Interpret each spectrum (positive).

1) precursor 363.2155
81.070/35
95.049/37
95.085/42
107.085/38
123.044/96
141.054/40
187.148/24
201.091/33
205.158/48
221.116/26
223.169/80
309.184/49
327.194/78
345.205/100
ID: No annotation. tR 4.8 min.

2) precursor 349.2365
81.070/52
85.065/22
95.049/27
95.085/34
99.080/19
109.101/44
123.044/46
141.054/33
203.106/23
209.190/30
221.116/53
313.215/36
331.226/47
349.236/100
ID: Ion formula C21H33O4+; adduct and structure open. Class: Prenol lipids. tR 4.8 min.
Peak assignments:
  81.070 C6H9+
  85.065 C5H9O+
  95.049 C6H7O+
  95.085 C7H11+
  99.080 C6H11O+
  109.101 C8H13+
  123.044 C7H7O2+
  141.054 C7H9O3+
  203.106 C13H15O2+
  209.190 C14H25O+
  221.116 C13H17O3+
  313.215 C21H29O2+ loss of 2 H2O
  331.226 C21H31O3+ loss of H2O
  349.236 C21H33O4+ precursor

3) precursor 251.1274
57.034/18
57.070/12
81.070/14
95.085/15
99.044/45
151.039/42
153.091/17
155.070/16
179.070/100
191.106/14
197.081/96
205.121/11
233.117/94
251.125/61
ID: Unassigned. tR 4.8 min.

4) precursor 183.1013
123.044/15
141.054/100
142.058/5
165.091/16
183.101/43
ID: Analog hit: 2-Methyl-5-(prop-1-en-2-yl)cyclohex-3-enone | C=C(C)C1C=CC(C)C(=O)C1 | [M+H]+ | delta +31.9898 | +O2. Ion C10H15O3+, neutral C10H14O3. Most simply two more oxygens, position undetermined. The formula is firmer than the structure. tR 4.8 min.
Peak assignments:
  123.044 C7H7O2+ loss of C3H8O
  141.054 C7H9O3+ loss of C3H6
  165.091 C10H13O2+ loss of H2O
  183.101 C10H15O3+ precursor

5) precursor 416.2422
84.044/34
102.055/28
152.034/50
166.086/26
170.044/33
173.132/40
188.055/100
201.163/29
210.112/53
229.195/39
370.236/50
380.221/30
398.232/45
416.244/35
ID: Ion C24H34NO5+, likely [M+H]+ of C24H33NO5; structure open. tR 4.9 min.
Peak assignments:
  84.044 C4H6NO+
  102.055 C4H8NO2+
  152.034 C7H6NO3+
  166.086 C9H12NO2+
  170.044 C7H8NO4+
  173.132 C13H17+
  188.055 C7H10NO5+
  201.163 C15H21+
  210.112 C11H16NO3+
  229.195 C17H25+
  370.236 C23H32NO3+ loss of CH2O2
  380.221 C24H30NO3+ loss of 2 H2O
  398.232 C24H32NO4+ loss of H2O
  416.244 C24H34NO5+ precursor

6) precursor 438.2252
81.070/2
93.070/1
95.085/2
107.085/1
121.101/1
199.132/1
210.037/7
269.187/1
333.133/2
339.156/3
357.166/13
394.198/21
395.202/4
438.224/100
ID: Ion C24H33NNaO5+, likely [M+Na]+ of C24H33NO5; structure open. tR 4.9 min.
Peak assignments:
  81.070 C6H9+
  93.070 C7H9+
  95.085 C7H11+
  107.085 C8H11+
  121.101 C9H13+
  199.132 C11H19O3+
  210.037 C7H9NNaO5+
  269.187 C17H26NaO+
  339.156 C19H24NaO4+ loss of C5H9NO
  357.166 C19H26NaO5+ loss of C5H7N
  394.198 C22H29NNaO4+ loss of C2H4O
  438.224 C24H33NNaO5+ precursor

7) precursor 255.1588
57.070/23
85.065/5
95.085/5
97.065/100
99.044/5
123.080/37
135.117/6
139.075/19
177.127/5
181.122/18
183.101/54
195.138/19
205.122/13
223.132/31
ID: Best ion formula, uncertain: C14H23O4+. tR 4.9 min.
Peak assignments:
  57.070 C4H9+
  85.065 C5H9O+
  95.085 C7H11+
  97.065 C6H9O+
  99.044 C5H7O2+
  123.080 C8H11O+
  135.117 C10H15+
  139.075 C8H11O2+
  177.127 C12H17O+ loss of C2H6O3
  181.122 C11H17O2+ loss of C3H6O2
  183.101 C10H15O3+ loss of C4H8O
  195.138 C12H19O2+ loss of C2H4O2
  205.122 C13H17O2+ loss of CH6O2
  223.132 C13H19O3+ loss of CH4O

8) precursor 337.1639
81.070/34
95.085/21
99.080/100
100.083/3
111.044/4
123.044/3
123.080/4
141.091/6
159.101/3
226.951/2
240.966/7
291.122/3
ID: Ion C18H25O6+, likely [M+H]+ of C18H24O6; structure open. Class: Organooxygen compounds. tR 4.9 min.
Possible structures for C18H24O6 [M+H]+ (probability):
  CCOC(=O)Cc1cc(O)cc(O)c1C(=O)CC1CCCC(C)O1 (in silico) 19%
  other 81%
Peak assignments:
  81.070 C6H9+
  95.085 C7H11+
  99.080 C6H11O+
  111.044 C6H7O2+
  141.091 C8H13O2+

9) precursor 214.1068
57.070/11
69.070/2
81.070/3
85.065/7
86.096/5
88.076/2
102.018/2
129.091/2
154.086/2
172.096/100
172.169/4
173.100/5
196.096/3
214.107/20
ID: Ion formula C10H16NO4+; adduct and structure open. tR 5.0 min.
Peak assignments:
  57.070 C4H9+
  85.065 C5H9O+
  86.096 C5H12N+
  172.096 C8H14NO3+ loss of C2H2O
  214.107 C10H16NO4+ precursor

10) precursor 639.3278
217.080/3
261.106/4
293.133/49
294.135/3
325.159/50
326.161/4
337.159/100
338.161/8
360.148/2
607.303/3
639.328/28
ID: Not annotated. tR 5.0 min.

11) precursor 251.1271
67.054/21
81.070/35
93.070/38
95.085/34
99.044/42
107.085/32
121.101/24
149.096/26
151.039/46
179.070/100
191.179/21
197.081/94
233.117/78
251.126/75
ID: Ion C14H19O4+, likely [M+H]+ of C14H18O4; structure open. tR 5.0 min.
Peak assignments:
  67.054 C5H7+
  81.070 C6H9+
  93.070 C7H9+
  95.085 C7H11+
  99.044 C5H7O2+
  107.085 C8H11+
  121.101 C9H13+
  149.096 C10H13O+
  151.039 C8H7O3+
  179.070 C10H11O3+ loss of C4H8O
  197.081 C10H13O4+ loss of C4H6
  233.117 C14H17O3+ loss of H2O
  251.126 C14H19O4+ precursor

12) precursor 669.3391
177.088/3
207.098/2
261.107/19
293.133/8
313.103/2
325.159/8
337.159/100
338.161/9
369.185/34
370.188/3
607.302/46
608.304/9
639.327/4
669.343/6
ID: Unassigned. tR 5.0 min.

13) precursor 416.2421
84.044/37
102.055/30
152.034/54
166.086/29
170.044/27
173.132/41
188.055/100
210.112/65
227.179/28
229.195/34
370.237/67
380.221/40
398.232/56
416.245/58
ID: Ion C24H34NO5+, likely [M+H]+ of C24H33NO5; structure open. tR 5.0 min.
Peak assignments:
  84.044 C4H6NO+
  102.055 C4H8NO2+
  152.034 C7H6NO3+
  166.086 C9H12NO2+
  170.044 C7H8NO4+
  173.132 C13H17+
  188.055 C7H10NO5+
  210.112 C11H16NO3+
  227.179 C17H23+
  229.195 C17H25+
  370.237 C23H32NO3+ loss of CH2O2
  380.221 C24H30NO3+ loss of 2 H2O
  398.232 C24H32NO4+ loss of H2O
  416.245 C24H34NO5+ precursor

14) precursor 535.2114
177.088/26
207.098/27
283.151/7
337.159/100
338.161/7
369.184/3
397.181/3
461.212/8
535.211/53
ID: Not annotated. tR 5.1 min.

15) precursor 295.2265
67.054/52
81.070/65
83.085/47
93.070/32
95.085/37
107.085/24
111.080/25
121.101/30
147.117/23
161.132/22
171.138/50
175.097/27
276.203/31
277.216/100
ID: Ion formula C18H31O3+; adduct and structure open. tR 5.1 min.
Peak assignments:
  67.054 C5H7+
  81.070 C6H9+
  83.085 C6H11+
  93.070 C7H9+
  95.085 C7H11+
  107.085 C8H11+
  111.080 C7H11O+
  121.101 C9H13+
  147.117 C11H15+
  161.132 C12H17+
  171.138 C10H19O2+
  277.216 C18H29O2+ loss of H2O

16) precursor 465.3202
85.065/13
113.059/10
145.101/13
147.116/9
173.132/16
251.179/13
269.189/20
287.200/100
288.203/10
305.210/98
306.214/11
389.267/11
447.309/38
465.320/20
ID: Ion formula C27H45O6+; adduct and structure open. Class: Steroids and steroid derivatives. tR 5.1 min.
Peak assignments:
  85.065 C5H9O+
  113.059 C6H9O2+
  145.101 C11H13+
  147.116 C11H15+
  173.132 C13H17+
  251.179 C19H23+
  287.200 C19H27O2+
  305.210 C19H29O3+
  389.267 C24H37O4+ loss of C3H8O2
  447.309 C27H43O5+ loss of H2O
  465.320 C27H45O6+ precursor

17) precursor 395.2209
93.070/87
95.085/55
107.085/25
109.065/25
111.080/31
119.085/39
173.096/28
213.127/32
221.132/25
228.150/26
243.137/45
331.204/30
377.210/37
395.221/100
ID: Ion formula C25H31O4+; adduct and structure open. tR 5.1 min.
Peak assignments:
  93.070 C7H9+
  95.085 C7H11+
  107.085 C8H11+
  109.065 C7H9O+
  111.080 C7H11O+
  119.085 C9H11+
  173.096 C12H13O+
  213.127 C15H17O+
  221.132 C17H17+
  228.150 C16H20O+•
  243.137 C16H19O2+
  331.204 C24H27O+ loss of CH2O2 + H2O
  377.210 C25H29O3+ loss of H2O
  395.221 C25H31O4+ precursor

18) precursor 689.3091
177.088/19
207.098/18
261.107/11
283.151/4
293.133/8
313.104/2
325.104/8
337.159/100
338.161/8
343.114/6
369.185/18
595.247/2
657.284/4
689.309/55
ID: No annotation. tR 5.1 min.

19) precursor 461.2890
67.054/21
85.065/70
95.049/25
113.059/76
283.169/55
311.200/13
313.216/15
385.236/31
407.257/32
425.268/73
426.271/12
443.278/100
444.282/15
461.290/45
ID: Ion formula C27H41O6+; adduct and structure open. tR 5.2 min.
Peak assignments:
  67.054 C5H7+
  85.065 C5H9O+
  95.049 C6H7O+
  113.059 C6H9O2+
  283.169 C19H23O2+
  311.200 C21H27O2+
  313.216 C21H29O2+
  385.236 C24H33O4+ loss of C3H8O2
  407.257 C27H35O3+ loss of 3 H2O
  425.268 C27H37O4+ loss of 2 H2O
  443.278 C27H39O5+ loss of H2O
  461.290 C27H41O6+ precursor

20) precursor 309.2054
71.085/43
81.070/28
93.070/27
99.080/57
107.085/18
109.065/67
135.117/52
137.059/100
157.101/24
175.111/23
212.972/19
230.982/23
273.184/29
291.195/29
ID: Ion formula C18H29O4+; adduct and structure open. tR 5.2 min.
Peak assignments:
  71.085 C5H11+
  81.070 C6H9+
  93.070 C7H9+
  99.080 C6H11O+
  107.085 C8H11+
  109.065 C7H9O+
  135.117 C10H15+
  137.059 C8H9O2+
  157.101 C12H13+
  175.111 C12H15O+
  273.184 C18H25O2+ loss of 2 H2O
  291.195 C18H27O3+ loss of H2O

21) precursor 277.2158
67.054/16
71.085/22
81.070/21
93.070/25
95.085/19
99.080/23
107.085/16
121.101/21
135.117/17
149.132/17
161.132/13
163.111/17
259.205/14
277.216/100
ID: Ion formula C18H29O2+; adduct and structure open. tR 5.2 min.
Peak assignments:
  67.054 C5H7+
  71.085 C5H11+
  81.070 C6H9+
  93.070 C7H9+
  95.085 C7H11+
  99.080 C6H11O+
  107.085 C8H11+
  121.101 C9H13+
  135.117 C10H15+
  149.132 C11H17+
  161.132 C12H17+
  163.111 C11H15O+
  259.205 C18H27O+ loss of H2O
  277.216 C18H29O2+ precursor

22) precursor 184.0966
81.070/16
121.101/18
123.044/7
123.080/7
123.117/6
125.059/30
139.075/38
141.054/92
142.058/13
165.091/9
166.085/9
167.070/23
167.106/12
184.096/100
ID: Ion formula C9H14NO3+; adduct and structure open. tR 5.2 min.
Peak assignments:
  81.070 C6H9+
  123.044 C7H7O2+ loss of C2H7NO
  123.080 C8H11O+ loss of CH3NO2
  125.059 C7H9O2+ loss of C2H5NO
  139.075 C8H11O2+ loss of CH3NO
  141.054 C7H9O3+ loss of C2H5N
  167.070 C9H11O3+ loss of NH3
  184.096 C9H14NO3+ precursor

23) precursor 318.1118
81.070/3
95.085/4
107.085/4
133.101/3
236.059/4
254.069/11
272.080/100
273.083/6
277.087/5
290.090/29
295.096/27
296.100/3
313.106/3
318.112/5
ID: No confident match or formula. tR 5.2 min.

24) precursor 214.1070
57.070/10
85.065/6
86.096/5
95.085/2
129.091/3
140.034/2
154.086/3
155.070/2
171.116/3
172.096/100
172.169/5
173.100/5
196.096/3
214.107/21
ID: Ion formula C10H16NO4+; adduct and structure open. tR 5.2 min.
Peak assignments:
  57.070 C4H9+
  85.065 C5H9O+
  86.096 C5H12N+
  172.096 C8H14NO3+ loss of C2H2O
  214.107 C10H16NO4+ precursor

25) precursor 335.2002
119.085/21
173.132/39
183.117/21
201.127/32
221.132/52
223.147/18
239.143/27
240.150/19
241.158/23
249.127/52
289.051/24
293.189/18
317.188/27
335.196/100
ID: Unknown. tR 5.3 min.

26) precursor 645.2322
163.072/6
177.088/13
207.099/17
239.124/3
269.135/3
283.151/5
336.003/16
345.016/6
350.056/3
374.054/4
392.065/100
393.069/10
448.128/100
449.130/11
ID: Unassigned. tR 5.3 min.

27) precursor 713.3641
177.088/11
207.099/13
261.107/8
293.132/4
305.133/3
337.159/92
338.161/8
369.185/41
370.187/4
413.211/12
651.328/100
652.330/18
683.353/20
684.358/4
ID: No annotation. tR 5.3 min.

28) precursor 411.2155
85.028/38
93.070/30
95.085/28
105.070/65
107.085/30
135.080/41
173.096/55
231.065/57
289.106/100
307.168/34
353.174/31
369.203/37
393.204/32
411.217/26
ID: Best ion formula, uncertain: C25H31O5+. tR 5.3 min.
Peak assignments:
  85.028 C4H5O2+
  93.070 C7H9+
  95.085 C7H11+
  105.070 C8H9+
  107.085 C8H11+
  135.080 C9H11O+
  173.096 C12H13O+
  231.065 C13H11O4+
  289.106 C16H17O5+
  307.168 C21H23O2+
  353.174 C22H25O4+ loss of C3H6O
  393.204 C25H29O4+ loss of H2O
  411.217 C25H31O5+ precursor

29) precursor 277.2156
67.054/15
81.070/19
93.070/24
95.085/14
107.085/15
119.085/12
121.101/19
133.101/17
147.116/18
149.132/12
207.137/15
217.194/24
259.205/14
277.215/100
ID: Ion formula C18H29O2+; adduct and structure open. Class: Fatty Acyls. tR 5.4 min.
Peak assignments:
  67.054 C5H7+
  81.070 C6H9+
  93.070 C7H9+
  95.085 C7H11+
  107.085 C8H11+
  119.085 C9H11+
  121.101 C9H13+
  133.101 C10H13+
  147.116 C11H15+
  149.132 C11H17+
  207.137 C13H19O2+ loss of C5H10
  217.194 C16H25+ loss of C2H4O2
  259.205 C18H27O+ loss of H2O
  277.215 C18H29O2+ precursor

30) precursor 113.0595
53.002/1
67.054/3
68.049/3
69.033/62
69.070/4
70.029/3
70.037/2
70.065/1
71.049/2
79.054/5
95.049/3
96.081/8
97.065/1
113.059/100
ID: Ion formula C6H9O2+; adduct and structure open. May be an in-source fragment. tR 5.4 min.
Peak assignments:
  67.054 C5H7+ loss of CH2O2
  69.033 C4H5O+ loss of C2H4O
  69.070 C5H9+ loss of CO2
  95.049 C6H7O+ loss of H2O
  113.059 C6H9O2+ precursor

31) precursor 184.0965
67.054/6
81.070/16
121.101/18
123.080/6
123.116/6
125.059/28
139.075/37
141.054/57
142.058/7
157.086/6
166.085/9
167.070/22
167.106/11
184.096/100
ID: Ion formula C9H14NO3+; adduct and structure open. tR 5.4 min.
Peak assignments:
  67.054 C5H7+
  81.070 C6H9+
  123.080 C8H11O+ loss of CH3NO2
  125.059 C7H9O2+ loss of C2H5NO
  139.075 C8H11O2+ loss of CH3NO
  141.054 C7H9O3+ loss of C2H5N
  157.086 C8H13O3+ loss of HCN
  166.085 C9H12NO2+ loss of H2O
  167.070 C9H11O3+ loss of NH3
  184.096 C9H14NO3+ precursor

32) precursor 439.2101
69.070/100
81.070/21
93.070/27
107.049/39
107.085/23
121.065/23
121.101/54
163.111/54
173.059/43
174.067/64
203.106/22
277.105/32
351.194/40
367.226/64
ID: No confident match or formula. tR 5.4 min.

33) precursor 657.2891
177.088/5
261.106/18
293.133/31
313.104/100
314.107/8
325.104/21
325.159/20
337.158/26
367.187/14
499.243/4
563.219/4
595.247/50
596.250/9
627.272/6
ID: No annotation. tR 5.4 min.

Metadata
Species: Alternaria
Instrument: Q Exactive
Extract: ethyl acetate
Time: 3 weeks
Method: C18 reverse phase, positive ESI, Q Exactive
Material: fungal culture extract
Project: Chemical and Genetic Fungal Diversity
Accession: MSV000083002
